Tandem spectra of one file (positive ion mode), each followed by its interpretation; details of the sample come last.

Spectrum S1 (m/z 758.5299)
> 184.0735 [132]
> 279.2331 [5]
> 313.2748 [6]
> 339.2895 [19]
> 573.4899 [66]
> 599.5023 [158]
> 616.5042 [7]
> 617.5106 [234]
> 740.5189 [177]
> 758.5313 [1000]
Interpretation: Ion formula C41H77NO9P+; adduct and structure open. Class: Glycerophospholipids. (p = 0.90). Retention time: 5.1 min.
Annotated peaks: 758.5313 C41H77NO9P+ (precursor); 740.5189 C41H75NO8P+ (H2O lost); 599.5023 C39H67O4+; 573.4899 C37H65O4+; 339.2895 C21H39O3+; 184.0735 C5H15NO4P+

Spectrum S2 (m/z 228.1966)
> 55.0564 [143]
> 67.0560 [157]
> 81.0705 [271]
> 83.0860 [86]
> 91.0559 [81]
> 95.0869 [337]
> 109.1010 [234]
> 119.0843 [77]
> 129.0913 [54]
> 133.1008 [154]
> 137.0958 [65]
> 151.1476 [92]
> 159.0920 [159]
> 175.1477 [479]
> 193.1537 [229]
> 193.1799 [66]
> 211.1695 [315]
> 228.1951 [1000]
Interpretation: Ion formula C13H26NO2+; adduct and structure open. Class: Fatty Acyls. (p = 1.00). Retention time: 3.1 min.
Annotated peaks: 228.1951 C13H26NO2+ (precursor); 211.1695 C13H23O2+ (NH3 lost); 175.1477 C13H19+ (2 H2O + NH3 lost); 151.1476 C11H19+ (C2H7NO2 lost); 133.1008 C10H13+ (C3H13NO2 lost); 129.0913 C7H13O2+ (C6H13N lost); 109.1010 C8H13+; 95.0869 C7H11+; 83.0860 C6H11+; 81.0705 C6H9+

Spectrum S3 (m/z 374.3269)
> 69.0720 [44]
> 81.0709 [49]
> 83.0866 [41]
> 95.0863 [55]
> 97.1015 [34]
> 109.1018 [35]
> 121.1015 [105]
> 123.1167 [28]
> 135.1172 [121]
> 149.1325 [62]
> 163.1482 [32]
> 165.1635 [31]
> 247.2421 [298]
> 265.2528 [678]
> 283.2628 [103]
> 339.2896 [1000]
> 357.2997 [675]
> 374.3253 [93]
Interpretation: [M+NH4]+ of MG 18:1, C21H40O4. (p = 0.91). Retention time: 2.8 min.
Annotated peaks: 374.3253 C21H44NO4+ (precursor); 357.2997 C21H41O4+ (NH3 lost); 339.2896 C21H39O3+ (H2O + NH3 lost); 283.2628 C18H35O2+ (C3H9NO2 lost); 265.2528 C18H33O+; 247.2421 C18H31+; 149.1325 C11H17+; 135.1172 C10H15+; 121.1015 C9H13+; 95.0863 C7H11+; 83.0866 C6H11+; 81.0709 C6H9+

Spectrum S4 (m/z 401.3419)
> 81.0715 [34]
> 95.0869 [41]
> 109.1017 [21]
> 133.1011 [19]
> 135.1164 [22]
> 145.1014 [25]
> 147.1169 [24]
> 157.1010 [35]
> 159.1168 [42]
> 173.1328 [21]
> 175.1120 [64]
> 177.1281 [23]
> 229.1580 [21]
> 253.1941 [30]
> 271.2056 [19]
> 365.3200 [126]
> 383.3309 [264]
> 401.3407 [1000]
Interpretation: Ion formula C27H45O2+; adduct and structure open. Class: Steroids and steroid derivatives. (p = 1.00). Retention time: 3.8 min.
Annotated peaks: 401.3407 C27H45O2+ (precursor); 383.3309 C27H43O+ (H2O lost); 365.3200 C27H41+ (2 H2O lost); 271.2056 C19H27O+; 229.1580 C16H21O+; 177.1281 C12H17O+; 175.1120 C12H15O+; 173.1328 C13H17+; 159.1168 C12H15+; 157.1010 C12H13+; 147.1169 C11H15+; 145.1014 C11H13+; 135.1164 C10H15+; 133.1011 C10H13+; 109.1017 C8H13+; 95.0869 C7H11+

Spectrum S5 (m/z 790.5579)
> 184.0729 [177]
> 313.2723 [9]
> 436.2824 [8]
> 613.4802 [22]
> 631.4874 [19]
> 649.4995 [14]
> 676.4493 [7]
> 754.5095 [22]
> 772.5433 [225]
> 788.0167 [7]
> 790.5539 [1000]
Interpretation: No annotation. Retention time: 3.8 min.

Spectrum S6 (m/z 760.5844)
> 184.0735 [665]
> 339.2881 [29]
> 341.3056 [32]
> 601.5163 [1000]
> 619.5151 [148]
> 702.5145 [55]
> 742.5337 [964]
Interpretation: Fragments are those of a phosphatidylcholine. Mass fits PC 34:1, C42H82NO8P, as [M+H]+. Retention time: 4.9 min.
Annotated peaks: 184.0735 C5H15NO4P+

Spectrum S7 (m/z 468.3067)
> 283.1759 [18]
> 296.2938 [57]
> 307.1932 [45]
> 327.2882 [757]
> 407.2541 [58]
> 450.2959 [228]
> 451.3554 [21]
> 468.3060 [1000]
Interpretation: Level 3: LPE 17:0 | C22H46NO7P | [M+H]+. Retention time: 2.2 min.
Annotated peaks: 468.3060 C22H47NO7P+ (precursor); 450.2959 C22H45NO6P+ (H2O lost); 407.2541 C20H40O6P+ (C2H7NO lost); 327.2882 C20H39O3+; 296.2938 C19H38NO+

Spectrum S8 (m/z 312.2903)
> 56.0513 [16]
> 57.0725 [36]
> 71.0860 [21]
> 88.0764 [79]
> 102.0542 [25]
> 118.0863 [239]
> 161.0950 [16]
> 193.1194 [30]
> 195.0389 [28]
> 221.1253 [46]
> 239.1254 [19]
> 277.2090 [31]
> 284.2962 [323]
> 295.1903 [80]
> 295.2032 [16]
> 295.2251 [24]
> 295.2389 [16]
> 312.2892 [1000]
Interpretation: Ion formula C19H38NO2+; adduct and structure open. (p = 0.98). Retention time: 3.6 min.
Annotated peaks: 312.2892 C19H38NO2+ (precursor); 284.2962 C18H38NO+ (CO lost); 118.0863 C5H12NO2+; 102.0542 C4H8NO2+; 88.0764 C4H10NO+; 71.0860 C5H11+

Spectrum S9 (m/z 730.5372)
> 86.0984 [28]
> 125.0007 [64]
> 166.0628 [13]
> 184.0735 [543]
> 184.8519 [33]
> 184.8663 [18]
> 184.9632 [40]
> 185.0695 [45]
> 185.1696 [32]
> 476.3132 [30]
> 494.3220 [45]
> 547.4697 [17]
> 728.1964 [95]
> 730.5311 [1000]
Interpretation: Lipid: PC 32:2 (C40H76NO8P, [M+H]+). Retention time: 5.7 min.
Annotated peaks: 730.5311 C40H77NO8P+ (precursor); 494.3220 C24H49NO7P+; 476.3132 C24H47NO6P+; 184.0735 C5H15NO4P+; 125.0007 C2H6O4P+

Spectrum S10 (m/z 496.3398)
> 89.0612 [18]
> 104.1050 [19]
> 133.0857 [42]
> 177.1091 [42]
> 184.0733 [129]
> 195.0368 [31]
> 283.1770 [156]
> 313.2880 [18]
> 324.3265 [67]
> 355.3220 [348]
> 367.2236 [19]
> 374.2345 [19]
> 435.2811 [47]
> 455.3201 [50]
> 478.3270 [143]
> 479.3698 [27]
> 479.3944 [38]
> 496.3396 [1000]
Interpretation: Ion formula C24H51NO7P+; adduct and structure open. Class: Glycerophospholipids. (p = 1.00). Retention time: 3.0 min.
Annotated peaks: 496.3396 C24H51NO7P+ (precursor); 478.3270 C24H49NO6P+ (H2O lost); 367.2236 C17H36O6P+; 355.3220 C22H43O3+; 324.3265 C21H42NO+; 313.2880 C23H37+; 184.0733 C5H15NO4P+

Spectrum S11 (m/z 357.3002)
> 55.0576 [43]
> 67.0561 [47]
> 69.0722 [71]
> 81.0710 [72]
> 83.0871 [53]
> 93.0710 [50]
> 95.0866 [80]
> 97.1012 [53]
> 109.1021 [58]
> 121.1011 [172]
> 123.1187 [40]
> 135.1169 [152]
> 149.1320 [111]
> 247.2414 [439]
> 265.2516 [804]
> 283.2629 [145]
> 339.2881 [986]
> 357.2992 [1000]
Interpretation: Lipid MG 18:1 (C21H40O4, [M+H]+), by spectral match. (monoacylglycerol). Retention time: 2.8 min.
Annotated peaks: 357.2992 C21H41O4+ (precursor); 339.2881 C21H39O3+ (H2O lost); 283.2629 C18H35O2+ (C3H6O2 lost); 265.2516 C18H33O+ (C3H8O3 lost); 247.2414 C18H31+; 149.1320 C11H17+; 135.1169 C10H15+; 121.1011 C9H13+; 109.1021 C8H13+; 97.1012 C7H13+; 95.0866 C7H11+; 93.0710 C7H9+; 81.0710 C6H9+

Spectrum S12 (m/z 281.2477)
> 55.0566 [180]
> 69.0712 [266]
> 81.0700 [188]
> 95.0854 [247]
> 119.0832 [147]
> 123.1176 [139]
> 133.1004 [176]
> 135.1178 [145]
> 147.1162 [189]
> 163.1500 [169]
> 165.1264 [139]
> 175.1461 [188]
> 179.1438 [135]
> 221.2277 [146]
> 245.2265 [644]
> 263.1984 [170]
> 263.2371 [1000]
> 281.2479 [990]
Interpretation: Ion formula C18H33O2+; adduct and structure open. (p = 1.00). Retention time: 0.8 min.
Annotated peaks: 281.2479 C18H33O2+ (precursor); 263.2371 C18H31O+ (H2O lost); 245.2265 C18H29+ (2 H2O lost); 221.2277 C16H29+ (C2H4O2 lost); 179.1438 C12H19O+; 165.1264 C11H17O+; 147.1162 C11H15+; 135.1178 C10H15+; 133.1004 C10H13+; 123.1176 C9H15+; 95.0854 C7H11+; 81.0700 C6H9+; 69.0712 C5H9+

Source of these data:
Organism or sample type: Homo sapiens
Strain: HepG2
Method: positive mode QTOF
Material: cultured liver cells
Data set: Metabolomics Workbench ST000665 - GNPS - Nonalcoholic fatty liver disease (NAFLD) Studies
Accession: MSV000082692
